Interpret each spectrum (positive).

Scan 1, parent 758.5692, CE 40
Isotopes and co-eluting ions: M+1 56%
184.0737 (999, C5H15NO4P+), 86.0970 (336, C5H12N+), 125.0001 (226, C2H6O4P+), 60.0816 (68, C3H10N+)
Which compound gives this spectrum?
Fragments are those of a phosphatidylcholine. Mass fits PC 34:2, C42H80NO8P, as [M+H]+. Only the total of carbons and double bonds is known. Eluted at 8.5 min.

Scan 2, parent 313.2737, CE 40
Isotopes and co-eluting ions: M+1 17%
69.0706 (999, C5H9+), 81.0705 (867, C6H9+), 95.0860 (857, C7H11+), 313.2757 (725, C19H37O3+ (precursor)), 83.0861 (675, C6H11+), 97.1016 (618, C7H13+), 67.0550 (597, C5H7+), 55.0551 (564, C4H7+), 57.0707 (496, C4H9+), 109.1016 (395, C8H13+), 263.2373 (353, C18H31O+ (CH6O2 lost)), 245.2264 (296, C18H29+ (CH8O3 lost)), 93.0703 (283, C7H9+), 121.1014 (282, C9H13+)
What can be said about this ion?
The ion is C19H37O3+. Eluted at 8.5 min.

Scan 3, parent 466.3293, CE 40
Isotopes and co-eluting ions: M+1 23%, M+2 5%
294.3163 (999, C20H40N+), 466.3286 (672, C23H49NO6P+ (precursor)), 312.3263 (488, C20H42NO+), 448.3178 (367), 84.0813 (268, C5H10N+), 155.0104 (85, C3H8O5P+), 55.0551 (84, C4H7+), 98.9846 (77, H4O4P+), 69.0706 (75, C5H9+), 392.2913 (60), 83.0861 (57, C6H11+), 57.0707 (57, C4H9+), 56.0503 (54, C3H6N+), 70.0660 (51, C4H8N+)
Annotation?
C23H49NO6P+; most likely C23H48NO6P as [M+H]+. No structure assigned. Class: Glycerophospholipids. Eluted at 8.5 min.

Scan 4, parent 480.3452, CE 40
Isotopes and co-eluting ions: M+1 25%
480.3451 (999, C24H51NO6P+ (precursor)), 86.0968 (783, C5H12N+), 104.1076 (682, C5H14NO+), 125.0001 (588, C2H6O4P+), 184.0736 (415, C5H15NO4P+), 181.0261 (146, C5H10O5P+), 60.0816 (132, C3H10N+), 71.0737 (98), 240.0991 (93), 98.9846 (77, H4O4P+)
What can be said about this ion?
The ion is C24H51NO6P+. Eluted at 8.6 min.

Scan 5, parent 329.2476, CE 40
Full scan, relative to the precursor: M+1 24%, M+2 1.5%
329.2477 (999, C22H33O2+ (precursor)), 93.0704 (357, C7H9+), 81.0706 (331, C6H9+), 67.0550 (327, C5H7+), 237.2216 (324, C16H29O+ (C6H4O lost)), 91.0547 (298, C7H7+), 95.0861 (296, C7H11+), 69.0705 (281, C5H9+), 129.0184 (266), 131.0857 (260, C10H11+), 119.0860 (254, C9H11+), 121.1014 (247, C9H13+), 79.0549 (242, C6H7+), 98.9847 (237)
What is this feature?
The ion is C22H33O2+. Eluted at 8.7 min.

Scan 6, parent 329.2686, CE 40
237.2215 (999, C16H29O+ (C3H8O3 lost)), 81.0706 (922, C6H9+), 93.0704 (806, C7H9+), 67.0550 (782, C5H7+), 95.0860 (734, C7H11+), 69.0705 (718, C5H9+), 121.1014 (681, C9H13+), 83.0861 (663, C6H11+), 55.0551 (577, C4H7+), 91.0547 (575, C7H7+), 131.0856 (573, C10H11+), 107.0859 (569, C8H11+), 119.0855 (568, C9H11+), 129.0183 (511)
What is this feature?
The ion is C19H37O4+. Eluted at 8.8 min.

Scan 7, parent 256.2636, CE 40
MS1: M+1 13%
256.2635 (999, C16H34NO+ (precursor)), 88.0763 (146, C4H10NO+), 57.0706 (108, C4H9+), 102.0917 (78, C5H12NO+), 74.0607 (42, C3H8NO+), 71.0863 (34, C5H11+), 116.1072 (23, C6H14NO+), 69.0706 (23, C5H9+), 83.0862 (14, C6H11+), 55.0551 (13, C4H7+), 85.1018 (13, C6H13+), 97.1018 (11, C7H13+), 130.1224 (9, C7H16NO+), 71.0499 (8, C4H7O+)
Annotation?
Putatively Palmitamide (C16H33NO, [M+H]+): CCCCCCCCCCCCCCCC(N)=O Branching and double-bond position are not determined by this spectrum. Eluted at 8.8 min.

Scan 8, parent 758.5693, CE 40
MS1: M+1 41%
184.0734 (999, C5H15NO4P+), 86.0970 (295, C5H12N+), 125.0000 (208, C2H6O4P+), 60.0815 (56, C3H10N+)
Identity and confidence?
Lipid: PC 34:2 (C42H80NO8P, [M+H]+). Eluted at 9.1 min.

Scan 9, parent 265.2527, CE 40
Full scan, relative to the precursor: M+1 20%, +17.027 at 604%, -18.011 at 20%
265.2524 (999, C18H33O+ (precursor)), 69.0706 (588, C5H9+), 95.0860 (493, C7H11+), 81.0704 (452, C6H9+), 83.0863 (414, C6H11+), 121.1014 (392, C9H13+), 247.2422 (366, C18H31+ (H2O lost)), 67.0550 (356, C5H7+), 55.0550 (350, C4H7+), 135.1171 (328, C10H15+), 97.1015 (302, C7H13+), 93.0703 (253, C7H9+), 109.1015 (240, C8H13+), 107.0862 (190, C8H11+)
What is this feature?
The ion is C18H33O+. Class: Fatty Acyls. Eluted at 9.2 min.

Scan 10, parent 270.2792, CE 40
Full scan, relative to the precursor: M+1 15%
270.2796 (999, C17H36NO+ (precursor)), 57.0706 (87, C4H9+), 102.0917 (69, C5H12NO+), 71.0863 (46, C5H11+), 88.0762 (39, C4H10NO+), 58.0296 (32, C2H4NO+), 116.1071 (31, C6H14NO+), 158.1539 (21, C9H20NO+), 168.9798 (20), 69.0705 (20, C5H9+), 95.0860 (16, C7H11+), 55.0551 (13, C4H7+), 81.0706 (13, C6H9+), 67.0550 (12, C5H7+)
Best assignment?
The ion is C17H36NO+. May be an in-source fragment. Eluted at 9.2 min.

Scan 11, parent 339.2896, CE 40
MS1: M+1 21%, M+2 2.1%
339.2900 (999, C21H39O3+ (precursor)), 69.0705 (470, C5H9+), 55.0551 (320, C4H7+), 83.0861 (312, C6H11+), 95.0861 (261, C7H11+), 81.0706 (259, C6H9+), 67.0550 (227, C5H7+), 57.0342 (176, C3H5O+), 97.1017 (174, C7H13+), 57.0707 (165, C4H9+), 265.2522 (163), 121.1014 (143, C9H13+), 93.0704 (126, C7H9+), 109.1017 (126, C8H13+)
What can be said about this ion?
The ion is C21H39O3+. Class: Glycerolipids. Eluted at 9.3 min.

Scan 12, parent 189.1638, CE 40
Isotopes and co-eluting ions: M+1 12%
189.1638 (999, C14H21+ (precursor)), 133.1013 (760, C10H13+ (C4H8 lost)), 119.0856 (596, C9H11+ (C5H10 lost)), 105.0704 (532, C8H9+ (C6H12 lost)), 147.1168 (384, C11H15+ (C3H6 lost)), 95.0861 (333, C7H11+ (C7H10 lost)), 81.0706 (197, C6H9+), 91.0547 (194, C7H7+ (C7H14 lost)), 107.0860 (175, C8H11+ (C6H10 lost)), 161.1320 (149), 121.1014 (131, C9H13+ (C5H8 lost)), 93.0705 (101, C7H9+ (C7H12 lost)), 69.0706 (101, C5H9+), 109.1017 (87, C8H13+ (C6H8 lost))
Identity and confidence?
The ion is C14H21+. Eluted at 9.4 min.

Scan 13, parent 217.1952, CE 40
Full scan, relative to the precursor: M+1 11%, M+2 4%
217.1954 (999, C16H25+ (precursor)), 109.1017 (415, C8H13+), 119.0856 (392, C9H11+ (C7H14 lost)), 95.0859 (388, C7H11+), 161.1323 (379, C12H17+ (C4H8 lost)), 107.0860 (333, C8H11+), 133.1013 (316, C10H13+ (C6H12 lost)), 105.0704 (301, C8H9+), 121.1015 (293, C9H13+ (C7H12 lost)), 147.1168 (281, C11H15+ (C5H10 lost)), 81.0706 (224, C6H9+), 123.1169 (211, C9H15+ (C7H10 lost)), 175.1483 (200, C13H19+ (C3H6 lost)), 69.0705 (193, C5H9+)
Identity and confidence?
The ion is C16H25+. Eluted at 9.4 min.

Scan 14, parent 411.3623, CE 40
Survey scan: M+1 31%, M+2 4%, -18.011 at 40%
95.0861 (999, C7H11+), 109.1016 (783, C8H13+), 411.3616 (772, C29H47O+ (precursor)), 121.1014 (464, C9H13+), 81.0706 (456, C6H9+), 133.1012 (455, C10H13+), 107.0859 (447, C8H11+), 119.0859 (431, C9H11+), 203.1796 (346, C15H23+), 135.1167 (300, C10H15+), 175.1482 (299, C13H19+), 147.1167 (298, C11H15+), 93.0704 (287, C7H9+), 177.1639 (262, C13H21+)
What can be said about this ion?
The ion is C29H47O+. Eluted at 9.4 min.

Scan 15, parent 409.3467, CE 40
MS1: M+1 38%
409.3466 (999, C29H45O+ (precursor)), 95.0861 (635, C7H11+), 81.0706 (406, C6H9+), 109.1017 (405, C8H13+), 107.0860 (384, C8H11+), 121.1015 (380, C9H13+), 119.0855 (361, C9H11+), 201.1639 (317, C15H21+), 159.1166 (291, C12H15+), 133.1012 (269, C10H13+), 93.0704 (233, C7H9+), 105.0703 (227, C8H9+), 177.1640 (227, C13H21+), 147.1167 (208, C11H15+)
Identity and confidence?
The ion is C29H45O+. Eluted at 9.7 min.

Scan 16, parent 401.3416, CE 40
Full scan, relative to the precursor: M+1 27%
109.0652 (999, C7H9O+), 97.0652 (908, C6H9O+), 401.3412 (792, C27H45O2+ (precursor)), 81.0705 (194, C6H9+), 383.3315 (185, C27H43O+ (H2O lost)), 69.0706 (172, C5H9+), 95.0860 (146, C7H11+), 123.0808 (114, C8H11O+), 137.0600 (100, C8H9O2+), 79.0550 (94, C6H7+), 299.2372 (76, C21H31O+), 109.1015 (75, C8H13+), 83.0498 (74, C5H7O+), 107.0862 (71, C8H11+)
Identity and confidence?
The ion is C27H45O2+. Class: Steroids and steroid derivatives. Eluted at 9.7 min.

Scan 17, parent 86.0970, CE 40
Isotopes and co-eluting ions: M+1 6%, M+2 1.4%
86.0971 (999, C5H12N+ (precursor)), 69.0706 (221, C5H9+ (NH3 lost)), 58.0659 (35, C3H8N+ (C2H4 lost)), 70.0658 (34, C4H8N+ (CH4 lost)), 59.0611 (9)
What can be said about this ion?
The ion is C5H12N+. May be an in-source fragment. Eluted at 9.7 min.

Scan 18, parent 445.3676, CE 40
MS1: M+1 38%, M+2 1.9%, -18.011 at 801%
165.0907 (999, C10H13O2+), 69.0705 (213, C5H9+), 83.0861 (114, C6H11+), 55.0551 (103, C4H7+), 427.3566 (102), 149.0959 (100, C10H13O+), 205.1226 (98, C13H17O2+), 57.0706 (84, C4H9+), 163.1119 (82, C11H15O+), 445.3696 (74, C29H49O3+ (precursor)), 81.0706 (74, C6H9+), 137.0965 (74, C9H13O+), 95.0861 (73, C7H11+), 91.0581 (69)
Identity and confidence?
The ion is C29H49O3+. Eluted at 9.7 min.

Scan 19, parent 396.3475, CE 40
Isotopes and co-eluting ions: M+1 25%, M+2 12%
86.0970 (999, C5H12N+), 132.1020 (574, C6H14NO2+), 69.0706 (73, C5H9+), 81.0704 (42, C6H9+), 95.0859 (41, C7H11+)
Identity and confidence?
C24H46NO3+; most likely C24H45NO3 as [M+H]+. No structure assigned. Eluted at 9.7 min.

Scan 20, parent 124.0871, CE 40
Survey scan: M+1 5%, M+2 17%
124.0870 (999, C6H10N3+ (precursor)), 80.0502 (726, C5H6N+ (CH4N2 lost)), 96.0450 (672), 55.0300 (115, C2H3N2+ (C4H7N lost)), 83.0611 (107, C4H7N2+ (C2H3N lost)), 112.0399 (88), 107.0606 (57, C6H7N2+ (NH3 lost)), 78.0344 (57, C5H4N+ (CH6N2 lost)), 55.0549 (56, C4H7+ (C2H3N3 lost)), 69.0453 (56, C3H5N2+ (C3H5N lost))
What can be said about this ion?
C6H10N3+; most likely C6H9N3 as [M+H]+. No structure assigned. Eluted at 9.8 min.
Ranked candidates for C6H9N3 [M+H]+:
- benzene-1,3,5-triamine, Nc1cc(N)cc(N)c1 0.12
- 2,5-dimethylpyrimidin-4-amine, Cc1ncc(C)c(N)n1 0.05
- 2-amino-4,6-dimethylpyrimidine, Cc1cc(C)nc(N)n1 0.04
- other 0.79

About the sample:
Species: Mus musculus
Mass spectrometer: ABI Sciex 5600 TripleTOF
Material: Feces
Treatment: ovariectomy plus saline injection
Sample metadata: chromatography: Reversed phase; ACQUITY UPLC BEH C18 (100 x 2.1mm,1.7um); sample source: feces
Project: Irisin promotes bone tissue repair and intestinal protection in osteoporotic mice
